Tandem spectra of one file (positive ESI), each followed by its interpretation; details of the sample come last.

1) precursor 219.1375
intense [> 25 %]: 219.1374 [C14H19O2+ precursor]
moderate [5–25 %]: 135.0801 [C9H11O+ (C5H8O lost)], 201.1269 [C14H17O+ (H2O lost)], 149.0957 [C10H13O+ (C4H6O lost)], 149.0593 [C9H9O2+ (C5H10 lost)], 173.0957 [C12H13O+ (C2H6O lost)]
faint [≤ 5 %]: 191.1062 [C12H15O2+ (C2H4 lost)], 175.1113 [C12H15O+ (C2H4O lost)], 131.0853 [C10H11+ (C4H8O2 lost)], 107.0490 [C7H7O+]
Interpretation: Likely formula C14H18O2 ([M+H]+, ion C14H19O2+). Confidence 0.75. Elutes at 18.1 min.

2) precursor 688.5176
intense [> 25 %]: 133.0856 [C6H13O3+], 177.1116 [C8H17O4+]
moderate [5–25 %]: 117.0907 [C6H13O2+], 140.1430, 131.0699 [C6H11O3+], 97.1010 [C7H13+]
faint [≤ 5 %]: 111.1166 [C8H15+], 257.2467 [C16H33O2+], 221.1377, 169.1945
Interpretation: Composition C34H74NO12+; not identified further. Confidence 0.99. Elutes at 18.2 min.

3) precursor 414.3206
intense [> 25 %]: 271.1531 [C14H23O5+], 121.0644 [C8H9O+], 165.0906 [C10H13O2+], 133.0853
moderate [5–25 %]: 209.1166 [C12H17O3+], 103.0750 [C5H11O2+], 291.2315, 140.1431, 147.0797 [C10H11O+], 177.1109
Interpretation: Likely formula C23H40O5 ([M+NH4]+, ion C23H44NO5+). Confidence 0.97. Elutes at 18.3 min.
Candidates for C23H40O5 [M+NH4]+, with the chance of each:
CCCCCCC(C)(C)c1ccc(OCCOCCOCCOCCO)cc1, p=19%
something else, p=81%

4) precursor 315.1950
intense [> 25 %]: 315.1937 [C20H27O3+ precursor], 117.0695 [C9H9+]
moderate [5–25 %]: 149.0592 [C9H9O2+], 91.0540 [C7H7+], 135.0799 [C9H11O+]
faint [≤ 5 %]: 203.1058 [C13H15O2+], 286.3004, 233.1503, 297.1838 [C20H25O2+ (H2O lost)], 272.1983
Interpretation: Composition C20H27O3+; not identified further. Confidence 0.98. Elutes at 18.4 min.

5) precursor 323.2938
intense [> 25 %]: 123.1165 [C9H15+], 323.2939 [C21H39O2+ precursor], 109.1009 [C8H13+], 95.0854 [C7H11+]
moderate [5–25 %]: 137.1319 [C10H17+], 149.0956 [C10H13O+], 267.1497, 121.1008 [C9H13+], 191.1791 [C14H23+], 151.1476 [C11H19+]
Interpretation: Composition C21H39O2+; not identified further. Confidence 0.99. Elutes at 18.6 min.

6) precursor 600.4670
intense [> 25 %]: 133.0856 [C6H13O3+], 140.1430
moderate [5–25 %]: 177.1116 [C8H17O4+], 460.4107, 117.0906 [C6H13O2+], 487.4265, 97.1011 [C7H13+], 486.4265
faint [≤ 5 %]: 461.4186 [C27H57O5+], 111.1168
Interpretation: Composition C30H66NO10+; not identified further. Confidence 0.96. Elutes at 18.7 min.

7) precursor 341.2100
intense [> 25 %]: 219.1373 [C14H19O2+], 135.0800 [C9H11O+], 163.1112 [C11H15O+], 151.0749 [C9H11O2+]
moderate [5–25 %]: 149.0957 [C10H13O+], 163.0748 [C10H11O2+], 341.2136 [C22H29O3+ precursor], 107.0489 [C7H7O+], 201.1268 [C14H17O+], 191.1425 [C13H19O+]
Interpretation: Composition C22H29O3+; not identified further. Confidence 1.00. Elutes at 18.8 min.

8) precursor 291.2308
intense [> 25 %]: 291.2310 [C19H31O2+ precursor], 273.2208 [C19H29O+ (H2O lost)]
moderate [5–25 %]: 245.2258 [C18H29+ (CH2O2 lost)], 255.2102 [C19H27+ (2 H2O lost)], 147.1164 [C11H15+], 109.1010 [C8H13+]
faint [≤ 5 %]: 195.1375 [C12H19O2+ (C7H12 lost)], 167.1427 [C11H19O+], 95.0853 [C7H11+], 123.1165 [C9H15+]
Interpretation: Composition C19H31O2+; not identified further. Confidence 1.00. Elutes at 18.8 min.

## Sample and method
Species: Homo sapiens
Acquired on: LTQ Orbitrap Velos
Material: primary human airway epithelial cells
Treatment: mock infection
Method: lipidomics LC-MS/MS positive mode, HSS T3 column, LTQ Orbitrap Velos
Time: 0 h
Study: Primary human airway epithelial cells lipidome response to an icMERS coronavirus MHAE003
